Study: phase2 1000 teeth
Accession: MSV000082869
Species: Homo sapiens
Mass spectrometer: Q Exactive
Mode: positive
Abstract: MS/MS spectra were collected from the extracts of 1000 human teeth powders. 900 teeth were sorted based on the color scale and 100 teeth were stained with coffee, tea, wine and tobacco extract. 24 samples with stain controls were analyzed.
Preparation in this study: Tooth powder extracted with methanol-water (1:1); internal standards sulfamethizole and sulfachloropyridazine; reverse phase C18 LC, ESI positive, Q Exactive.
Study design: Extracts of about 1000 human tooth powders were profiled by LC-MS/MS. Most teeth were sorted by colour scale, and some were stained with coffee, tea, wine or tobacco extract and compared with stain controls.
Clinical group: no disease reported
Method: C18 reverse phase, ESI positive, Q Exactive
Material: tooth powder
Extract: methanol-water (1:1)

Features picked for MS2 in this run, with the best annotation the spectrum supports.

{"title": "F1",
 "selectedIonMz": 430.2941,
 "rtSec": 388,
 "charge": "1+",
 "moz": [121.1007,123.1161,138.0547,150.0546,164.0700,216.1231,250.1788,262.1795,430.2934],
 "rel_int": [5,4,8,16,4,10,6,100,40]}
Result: Composition C26H40NO4+; not identified further. Confidence 1.00.
Fragment ions: 121.1007: C9H13+ | 123.1161: C9H15+ | 138.0547: C7H8NO2+ | 150.0546: C8H8NO2+ | 164.0700: C9H10NO2+ | 216.1231: C10H18NO4+ | 250.1788: C15H24NO2+ (loss of C11H16O2) | 262.1795: C16H24NO2+ (loss of C10H16O2) | 430.2934: C26H40NO4+ (precursor)

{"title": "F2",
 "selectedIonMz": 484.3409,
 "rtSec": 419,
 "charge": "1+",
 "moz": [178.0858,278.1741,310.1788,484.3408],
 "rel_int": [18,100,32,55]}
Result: Ion C30H46NO4+, likely [M+H]+ of C30H45NO4; structure open. Confidence 0.71.
Fragment ions: 178.0858: C10H12NO2+ | 278.1741: C16H24NO3+ | 310.1788: C20H24NO2+ (loss of C10H22O2) | 484.3408: C30H46NO4+ (precursor)

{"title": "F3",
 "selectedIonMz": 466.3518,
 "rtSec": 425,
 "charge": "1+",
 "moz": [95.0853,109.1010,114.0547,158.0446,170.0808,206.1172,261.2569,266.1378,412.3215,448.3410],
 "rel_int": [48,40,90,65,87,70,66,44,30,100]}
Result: Ion C27H48NO5+, likely [M+H]+ of C27H47NO5; structure open. Confidence 0.89.
Fragment ions: 95.0853: C7H11+ | 109.1010: C8H13+ | 114.0547: C5H8NO2+ | 158.0446: C6H8NO4+ | 170.0808: C8H12NO3+ | 206.1172: C12H16NO2+ | 261.2569: C19H33+ | 266.1378: C14H20NO4+ | 412.3215: C27H42NO2+ (loss of 3 H2O) | 448.3410: C27H46NO4+ (loss of H2O)

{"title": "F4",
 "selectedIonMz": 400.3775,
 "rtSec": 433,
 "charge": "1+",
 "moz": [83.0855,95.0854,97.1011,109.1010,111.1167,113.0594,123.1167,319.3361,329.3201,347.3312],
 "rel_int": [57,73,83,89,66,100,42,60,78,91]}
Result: Ion C24H50NO3+, likely [M+NH4]+ of C24H46O3; structure open. Confidence 0.98.
Fragment ions: 83.0855: C6H11+ | 95.0854: C7H11+ | 97.1011: C7H13+ | 109.1010: C8H13+ | 111.1167: C8H15+ | 113.0594: C6H9O2+ | 123.1167: C9H15+ | 319.3361: C23H43+ (loss of CH7NO3) | 329.3201: C24H41+ (loss of H9NO3) | 347.3312: C24H43O+ (loss of 2 H2O + NH3)
Possible structures for C24H46O3 [M+NH4]+ (probability): CC(C)CCCC(C)CCCC(C)CCCC1CCC(C(C)C(=O)O)OC1 37% | something else 63%

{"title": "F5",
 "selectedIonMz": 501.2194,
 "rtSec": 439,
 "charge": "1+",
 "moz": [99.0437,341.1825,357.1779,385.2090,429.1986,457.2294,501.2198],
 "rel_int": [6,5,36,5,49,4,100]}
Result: Ion C24H34N2NaO8+, likely [M+Na]+ of C24H34N2O8; structure open. Confidence 0.96.
Fragment ions: 99.0437: C5H7O2+ | 341.1825: C18H26N2NaO3+ (loss of C6H8O5) | 357.1779: C18H26N2NaO4+ (loss of C6H8O4) | 385.2090: C20H30N2NaO4+ (loss of C4H4O4) | 429.1986: C21H30N2NaO6+ (loss of C3H4O2) | 457.2294: C23H34N2NaO6+ (loss of CO2) | 501.2198: C24H34N2NaO8+ (precursor)

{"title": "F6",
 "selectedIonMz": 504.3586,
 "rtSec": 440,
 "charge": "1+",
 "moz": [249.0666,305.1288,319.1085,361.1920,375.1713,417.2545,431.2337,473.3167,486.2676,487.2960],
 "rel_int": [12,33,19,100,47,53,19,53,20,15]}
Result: No confident match or formula.

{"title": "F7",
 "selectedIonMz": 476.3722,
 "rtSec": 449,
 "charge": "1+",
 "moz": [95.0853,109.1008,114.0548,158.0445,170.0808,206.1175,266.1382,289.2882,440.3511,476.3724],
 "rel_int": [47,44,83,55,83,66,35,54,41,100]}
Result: Composition C29H50NO4+; not identified further. Confidence 0.99.
Fragment ions: 95.0853: C7H11+ | 109.1008: C8H13+ | 114.0548: C5H8NO2+ | 158.0445: C6H8NO4+ | 170.0808: C8H12NO3+ | 206.1175: C12H16NO2+ | 266.1382: C14H20NO4+ | 289.2882: C21H37+ (loss of C8H13NO4) | 440.3511: C29H46NO2+ (loss of 2 H2O) | 476.3724: C29H50NO4+ (precursor)

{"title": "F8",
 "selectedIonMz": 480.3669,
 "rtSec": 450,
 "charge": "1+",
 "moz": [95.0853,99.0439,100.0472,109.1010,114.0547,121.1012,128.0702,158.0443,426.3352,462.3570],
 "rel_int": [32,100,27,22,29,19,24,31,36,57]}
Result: Ion C28H50NO5+, likely [M+H]+ of C28H49NO5; structure open. Confidence 0.83.
Fragment ions: 95.0853: C7H11+ | 99.0439: C5H7O2+ | 109.1010: C8H13+ | 114.0547: C5H8NO2+ | 121.1012: C9H13+ | 128.0702: C6H10NO2+ | 158.0443: C6H8NO4+ | 426.3352: C28H44NO2+ (loss of 3 H2O) | 462.3570: C28H48NO4+ (loss of H2O)

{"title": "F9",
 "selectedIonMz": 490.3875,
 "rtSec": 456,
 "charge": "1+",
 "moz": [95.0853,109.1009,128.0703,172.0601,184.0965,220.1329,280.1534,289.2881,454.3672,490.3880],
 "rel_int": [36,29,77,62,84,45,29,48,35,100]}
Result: Composition C30H52NO4+; not identified further. Confidence 0.98.
Fragment ions: 95.0853: C7H11+ | 109.1009: C8H13+ | 128.0703: C6H10NO2+ | 172.0601: C7H10NO4+ | 184.0965: C9H14NO3+ | 220.1329: C13H18NO2+ | 280.1534: C15H22NO4+ | 289.2881: C21H37+ | 454.3672: C30H48NO2+ (loss of 2 H2O) | 490.3880: C30H52NO4+ (precursor)

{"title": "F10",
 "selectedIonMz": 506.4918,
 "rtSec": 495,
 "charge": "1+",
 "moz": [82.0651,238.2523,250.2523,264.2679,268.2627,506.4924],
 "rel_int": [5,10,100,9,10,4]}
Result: Ion C33H64NO2+, likely [M+H-H2O]+ of C33H65NO3; structure open. Class: Sphingolipids. Confidence 0.99.
Fragment ions: 82.0651: C5H8N+ | 238.2523: C16H32N+ | 250.2523: C17H32N+ | 264.2679: C18H34N+ | 268.2627: C17H34NO+ | 506.4924: C33H64NO2+ (precursor)
